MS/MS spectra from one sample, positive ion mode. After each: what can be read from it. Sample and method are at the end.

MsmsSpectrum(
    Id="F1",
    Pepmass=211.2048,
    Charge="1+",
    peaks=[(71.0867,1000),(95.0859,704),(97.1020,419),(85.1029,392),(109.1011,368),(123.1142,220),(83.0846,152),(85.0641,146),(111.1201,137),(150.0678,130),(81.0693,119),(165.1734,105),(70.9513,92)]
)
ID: Ion formula C14H27O+; adduct and structure open. (p = 0.99). Observed at 6.9 min.
Peak formulas, by exact mass: 71.0867 C5H11+ loss of C9H16O; 81.0693 C6H9+ loss of C8H18O; 83.0846 C6H11+ loss of C8H16O; 85.0641 C5H9O+ loss of C9H18; 95.0859 C7H11+ loss of C7H16O; 97.1020 C7H13+ loss of C7H14O; 109.1011 C8H13+ loss of C6H14O

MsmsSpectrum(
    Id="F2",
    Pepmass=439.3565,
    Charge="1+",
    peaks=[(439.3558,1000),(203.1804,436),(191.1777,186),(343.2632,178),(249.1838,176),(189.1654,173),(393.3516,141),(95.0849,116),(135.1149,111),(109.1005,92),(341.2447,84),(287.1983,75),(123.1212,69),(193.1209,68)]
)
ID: Ion formula C30H47O2+; adduct and structure open. (p = 1.00). Observed at 6.9 min.
Peak formulas, by exact mass: 95.0849 C7H11+; 109.1005 C8H13+; 191.1777 C14H23+; 193.1209 C12H17O2+; 203.1804 C15H23+; 249.1838 C16H25O2+ loss of C14H22; 287.1983 C19H27O2+ loss of C11H20; 341.2447 C23H33O2+ loss of C7H14; 343.2632 C23H35O2+ loss of C7H12; 393.3516 C29H45+ loss of CH2O2; 439.3558 precursor

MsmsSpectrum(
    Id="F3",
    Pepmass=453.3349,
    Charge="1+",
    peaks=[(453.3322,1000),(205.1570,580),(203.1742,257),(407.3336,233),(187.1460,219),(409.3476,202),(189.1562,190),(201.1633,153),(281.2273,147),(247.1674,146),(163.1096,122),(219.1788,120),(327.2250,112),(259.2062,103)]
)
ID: Ion formula C30H45O3+; adduct and structure open. (p = 0.93). Observed at 7.1 min.
Peak formulas, by exact mass: 187.1460 C14H19+; 201.1633 C15H21+; 205.1570 C14H21O+; 247.1674 C16H23O2+; 259.2062 C18H27O+ loss of C12H18O2; 281.2273 C21H29+ loss of C9H16O3; 407.3336 C29H43O+ loss of CH2O2; 409.3476 C29H45O+ loss of CO2; 453.3322 precursor

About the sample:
Sample origin: Rosmarinus officinalis
Mass spectrometer: Maxis II qTOF
Setting: plant zone 4
Method: Maxis II qTOF
Material: flower
Dataset: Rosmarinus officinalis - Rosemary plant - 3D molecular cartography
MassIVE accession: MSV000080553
